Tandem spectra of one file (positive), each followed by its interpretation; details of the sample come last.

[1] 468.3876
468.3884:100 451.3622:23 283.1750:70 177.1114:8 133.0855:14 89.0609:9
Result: C24H54NO7+; most likely C24H50O7 as [M+NH4]+. No structure assigned. Likely class: Organooxygen compounds. Estimated probability 0.98. Eluted at 1.7 min.
Peak assignments: 468.3884: C24H54NO7+ precursor | 451.3622: C24H51O7+ loss of NH3 | 283.1750: C12H27O7+
Candidates for C24H50O7 [M+NH4]+, with the chance of each: Hexaethylene glycol monododecyl ether, CCCCCCCCCCCCOCCOCCOCCOCCOCCOCCO 0.45 | CCCCCCCCCCC(C)OCCOCCOCCOCCOCCOCCO (in silico) 0.04 | CCCCCCCC(CCCC)OCCOCCOCCOCCOCCOCCO 0.03 | not listed 0.48

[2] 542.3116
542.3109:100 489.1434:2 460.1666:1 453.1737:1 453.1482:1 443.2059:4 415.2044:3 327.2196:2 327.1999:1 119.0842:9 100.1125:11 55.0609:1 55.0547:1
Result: No confident match or formula. Eluted at 0.7 min.

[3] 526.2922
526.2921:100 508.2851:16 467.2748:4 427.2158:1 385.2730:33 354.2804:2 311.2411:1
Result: Lipid: LPE 22:6 (C27H44NO7P, [M+H]+). Eluted at 1.3 min.
Peak assignments: 526.2921: C27H45NO7P+ precursor | 508.2851: C27H43NO6P+ loss of H2O | 354.2804: C24H36NO+

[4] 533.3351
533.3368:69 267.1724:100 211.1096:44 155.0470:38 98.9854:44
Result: Composition C24H55O8P2+; not identified further. Likely class: Organic phosphoric acids and derivatives. Estimated probability 0.93. Eluted at 1.1 min.
Peak assignments: 533.3368: C24H55O8P2+ precursor | 267.1724: C12H28O4P+ | 211.1096: C8H20O4P+ | 155.0470: C4H12O4P+

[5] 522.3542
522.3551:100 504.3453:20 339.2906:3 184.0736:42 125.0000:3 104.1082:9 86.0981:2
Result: Fragments are those of a lysophosphatidylcholine. Mass fits LPC 18:1, C26H52NO7P, as [M+H]+. Eluted at 1.7 min.
Peak assignments: 522.3551: C26H53NO7P+ precursor | 504.3453: C26H51NO6P+ loss of H2O | 339.2906: C21H39O3+ | 184.0736: C5H15NO4P+ | 125.0000: C2H6O4P+

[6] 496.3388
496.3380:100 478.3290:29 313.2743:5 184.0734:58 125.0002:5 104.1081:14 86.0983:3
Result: lysophosphatidylcholine; LPC 16:0; C24H50NO7P; [M+H]+. Eluted at 1.6 min.
Peak assignments: 496.3380: C24H51NO7P+ precursor | 478.3290: C24H49NO6P+ loss of H2O | 313.2743: C19H37O3+ | 184.0734: C5H15NO4P+ | 125.0002: C2H6O4P+

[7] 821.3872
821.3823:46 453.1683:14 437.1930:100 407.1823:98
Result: Unassigned. Eluted at 0.9 min.

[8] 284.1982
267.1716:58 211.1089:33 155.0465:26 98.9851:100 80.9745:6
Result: Tributyl phosphate, CCCCOP(=O)(OCCCC)OCCCC; C12H27O4P, [M+NH4]+. No standard was run. Likely class: Organic phosphoric acids and derivatives. Estimated probability 0.96. Eluted at 1.1 min.
Peak assignments: 267.1716: C12H28O4P+ loss of NH3 | 211.1089: C8H20O4P+ (piece *OP(=O)(OCCCC)OCCCC) | 155.0465: C4H12O4P+ | 98.9851: H4O4P+ | 80.9745: H2O3P+
Candidates for C12H27O4P [M+NH4]+, with the chance of each: Tributyl phosphate, CCCCOP(=O)(OCCCC)OCCCC 0.96 | not listed 0.04

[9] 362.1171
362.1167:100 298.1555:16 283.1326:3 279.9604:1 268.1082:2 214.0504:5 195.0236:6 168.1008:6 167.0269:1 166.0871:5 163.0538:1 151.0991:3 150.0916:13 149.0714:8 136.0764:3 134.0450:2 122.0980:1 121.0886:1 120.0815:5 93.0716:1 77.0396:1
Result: Formula C17H19N3O4S, ion [M+H]+. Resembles Omeprazole sulfone (COc1ccc2[nH]c(S(=O)(=O)Cc3ncc(C)c(OC)c3C)nc2c1) but not peak for peak; possibly an isomer. Class: Organoheterocyclic compounds / Benzimidazoles. Eluted at 0.4 min.
Peak assignments: 362.1167: C17H20N3O4S+ precursor | 298.1555: C17H20N3O2+ loss of O2S | 283.1326: C16H17N3O2+• | 214.0504: C12H8NO3+ | 166.0871: C9H12NO2+ | 151.0991: C9H13NO+• | 150.0916: C9H12NO+ | 149.0714: C8H9N2O+ | 136.0764: C8H10NO+ | 134.0450: C4H8NO4+ | 120.0815: C8H10N+ | 77.0396: C6H5+

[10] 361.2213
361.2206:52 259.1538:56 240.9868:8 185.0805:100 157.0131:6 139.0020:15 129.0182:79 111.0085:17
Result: Putatively Tributyl citrate (C18H32O7, [M+H]+): C(C)CCOC(=O)C(O)(CC(=O)OCCCC)CC(=O)OCCCC. Compound class: Carboxylic acids and derivatives. Eluted at 1.5 min.
Peak assignments: 361.2206: C18H33O7+ precursor | 259.1538: C13H23O5+ | 185.0805: C9H13O4+ | 157.0131: C6H5O5+ | 129.0182: C5H5O4+ | 111.0085: C5H3O3+

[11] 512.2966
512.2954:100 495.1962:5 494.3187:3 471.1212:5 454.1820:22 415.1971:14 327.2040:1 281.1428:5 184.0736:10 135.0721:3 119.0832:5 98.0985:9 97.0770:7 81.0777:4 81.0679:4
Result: Not annotated. Eluted at 0.5 min.

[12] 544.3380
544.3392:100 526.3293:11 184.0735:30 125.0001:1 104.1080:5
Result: lysophosphatidylcholine; LPC 20:4; C28H50NO7P; [M+H]+. Eluted at 1.2 min.
Peak assignments: 544.3392: C28H51NO7P+ precursor | 526.3293: C28H49NO6P+ loss of H2O | 184.0735: C5H15NO4P+ | 125.0001: C2H6O4P+ | 104.1080: C5H14NO+

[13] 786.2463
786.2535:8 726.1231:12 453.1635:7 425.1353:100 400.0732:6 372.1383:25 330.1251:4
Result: No annotation. Eluted at 0.5 min.

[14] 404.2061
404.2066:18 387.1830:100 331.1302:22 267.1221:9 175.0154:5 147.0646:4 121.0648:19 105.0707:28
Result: C22H30NO6+; most likely C22H26O6 as [M+NH4]+. No structure assigned. Estimated probability 0.97. Eluted at 0.6 min.
Peak assignments: 404.2066: C22H30NO6+ precursor | 387.1830: C22H27O6+ loss of NH3 | 267.1221: C14H19O5+ | 147.0646: C6H11O4+ | 121.0648: C8H9O+ | 105.0707: C8H9+
Candidates for C22H26O6 [M+NH4]+, with the chance of each: Cc1ccc(C2OC3COC(c4ccc(C)cc4)OC3C(C(O)CO)O2)cc1 0.47 | Cc1cccc(C2OC3COC(c4cccc(C)c4)OC3C(C(O)CO)O2)c1 0.06 | Cc1ccccc1C1OC2COC(c3ccccc3C)OC2C(C(O)CO)O1 0.05 | Cc1ccc(C2OCC(C3OC(c4ccc(C)cc4)OC3C(O)CO)O2)cc1 0.04 | not listed 0.38

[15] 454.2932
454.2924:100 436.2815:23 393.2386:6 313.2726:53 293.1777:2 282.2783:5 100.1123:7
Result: Level 3: LPE 16:0 | C21H44NO7P | [M+H]+. Eluted at 1.7 min.
Peak assignments: 454.2924: C21H45NO7P+ precursor | 436.2815: C21H43NO6P+ loss of H2O | 393.2386: C19H38O6P+ loss of C2H7NO | 313.2726: C19H37O3+ | 282.2783: C18H36NO+ | 100.1123: C6H14N+

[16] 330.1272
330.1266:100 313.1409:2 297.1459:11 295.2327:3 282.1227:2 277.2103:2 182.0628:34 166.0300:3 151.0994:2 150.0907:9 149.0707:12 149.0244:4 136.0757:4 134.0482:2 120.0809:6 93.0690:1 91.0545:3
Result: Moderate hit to Ufiprazole, COc1ccc2[nH]c(SCc3ncc(C)c(OC)c3C)nc2c1; C17H19N3O2S as [M+H]+. The formula is firmer than the structure. (Organoheterocyclic compounds > Benzimidazoles). Eluted at 0.5 min.
Peak assignments: 330.1266: C17H20N3O2S+ precursor | 297.1459: C17H19N3O2+• | 282.1227: C16H16N3O2+ loss of CH4S | 182.0628: C9H12NOS+ | 150.0907: C9H12NO+ | 149.0707: C8H9N2O+ | 136.0757: C8H10NO+ | 120.0809: C8H10N+ | 91.0545: C7H7+

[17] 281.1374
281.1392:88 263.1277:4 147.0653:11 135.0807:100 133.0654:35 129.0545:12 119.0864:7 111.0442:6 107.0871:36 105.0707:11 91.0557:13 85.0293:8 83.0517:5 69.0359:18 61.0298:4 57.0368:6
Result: Composition C15H21O5+; not identified further. Estimated probability 0.99. Eluted at 0.7 min.
Peak assignments: 281.1392: C15H21O5+ precursor | 263.1277: C15H19O4+ loss of H2O | 147.0653: C6H11O4+ | 135.0807: C9H11O+ | 133.0654: C9H9O+ | 129.0545: C6H9O3+ | 119.0864: C9H11+ | 111.0442: C6H7O2+ | 105.0707: C8H9+ | 85.0293: C4H5O2+

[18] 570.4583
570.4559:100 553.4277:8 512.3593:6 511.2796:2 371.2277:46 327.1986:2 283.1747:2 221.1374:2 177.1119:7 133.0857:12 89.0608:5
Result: C29H64NO9+; most likely C29H60O9 as [M+NH4]+. No structure assigned. Likely class: Organooxygen compounds. Estimated probability 0.96. Eluted at 1.9 min.
Peak assignments: 570.4559: C29H64NO9+ precursor | 371.2277: C16H35O9+ | 283.1747: C12H27O7+ | 221.1374: C10H21O5+ | 177.1119: C8H17O4+ | 133.0857: C6H13O3+ | 89.0608: C4H9O2+
Candidates for C29H60O9 [M+NH4]+, with the chance of each: CCCCCCCCCCCC(C)OCCOCCOCCOCCOCCOCCOCCOCCO 0.23 | CCCCCCCCCCCCCOCCOCCOCCOCCOCCOCCOCCOCCO 0.06 | CCCCCCC(CCCCCC)OCCOCCOCCOCCOCCOCCOCCOCCO (in silico) 0.03 | not listed 0.68

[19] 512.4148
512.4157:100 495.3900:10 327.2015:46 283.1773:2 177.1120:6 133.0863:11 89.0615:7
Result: C26H58NO8+; most likely C26H54O8 as [M+NH4]+. No structure assigned. Likely class: Organooxygen compounds. Estimated probability 0.97. Eluted at 1.6 min.
Peak assignments: 512.4157: C26H58NO8+ precursor | 495.3900: C26H55O8+ loss of NH3 | 327.2015: C14H31O8+ | 177.1120: C8H17O4+ | 133.0863: C6H13O3+
Candidates for C26H54O8 [M+NH4]+, with the chance of each: Dodecylheptaglycol, CCCCCCCCCCCCOCCOCCOCCOCCOCCOCCOCCO 0.18 | CCCCCCCCCCC(C)OCCOCCOCCOCCOCCOCCOCCO (in silico) 0.07 | CCCCCCCC(CCCC)OCCOCCOCCOCCOCCOCCOCCO 0.06 | not listed 0.69

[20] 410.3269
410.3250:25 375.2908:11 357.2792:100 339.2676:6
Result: ChenoDeoxyCholic acid, CC(CCC(=O)O)C1CCC2C3C(O)CC4CC(O)CCC4(C)C3CCC12C or a close isomer (C24H40O4, [M+NH4]+). Likely class: Steroids and steroid derivatives. Estimated probability 0.96. Eluted at 0.6 min.
Peak assignments: 410.3250: C24H44NO4+ precursor | 375.2908: C24H39O3+ loss of H2O + NH3 | 357.2792: C24H37O2+ loss of 2 H2O + NH3 | 339.2676: C24H35O+ loss of H9NO3
Candidates for C24H40O4 [M+NH4]+, with the chance of each: Deoxycholic acid, CC(CCC(=O)O)C1CCC2C3CCC4CC(O)CCC4(C)C3CC(O)C12C 0.30 | ChenoDeoxyCholic acid, CC(CCC(=O)O)C1CCC2C3C(O)CC4CC(O)CCC4(C)C3CCC12C 0.11 | Hyodeoxycholic acid, CC(CCC(=O)O)C1CCC2C3CC(O)C4CC(O)CCC4(C)C3CCC12C 0.09 | 11beta,12beta-Dihydroxy-5beta-cholan-24-oic Acid, CC(CCC(=O)O)C1CCC2C3CCC4CCCCC4(C)C3C(O)C(O)C12C 0.05 | CC(CCC(=O)O)C1CCC2C3CCC4CC(O)CCC4(C)C3C(O)CC12C 0.05 | not listed 0.40

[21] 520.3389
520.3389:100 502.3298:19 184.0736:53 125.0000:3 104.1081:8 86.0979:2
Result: LPC 18:2, C26H50NO7P, [M+H]+; lysophosphatidylcholine by its class-specific fragments. Double-bond position and branching are not determined. Eluted at 1.2 min.
Peak assignments: 520.3389: C26H51NO7P+ precursor | 502.3298: C26H49NO6P+ loss of H2O | 184.0736: C5H15NO4P+ | 125.0000: C2H6O4P+ | 104.1081: C5H14NO+

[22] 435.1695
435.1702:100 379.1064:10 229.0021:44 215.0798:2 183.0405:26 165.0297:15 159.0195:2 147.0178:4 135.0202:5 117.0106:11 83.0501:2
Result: C19H33O7P2+; most likely C19H32O7P2 as [M+H]+. No structure assigned. Likely class: Benzene and substituted derivatives. Estimated probability 0.95. Eluted at 1.8 min.
Peak assignments: 435.1702: C19H33O7P2+ precursor | 379.1064: C15H25O7P2+ loss of C4H8 | 229.0021: C5H11O6P2+ | 135.0202: C4H8O3P+ | 83.0501: C5H7O+
Candidates for C19H32O7P2 [M+H]+, with the chance of each: CC(C)(C)c1ccc(OP2OCC(CO)(COP(O)O)CO2)c(C(C)(C)C)c1 (in silico) 0.20 | not listed 0.80

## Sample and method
Organism: Homo sapiens
Sample metadata: method: reversed-phase LC-MS, positive mode, QTOF; clinical group: scleroderma with PAH; treatment: peak exercise; material: plasma
Data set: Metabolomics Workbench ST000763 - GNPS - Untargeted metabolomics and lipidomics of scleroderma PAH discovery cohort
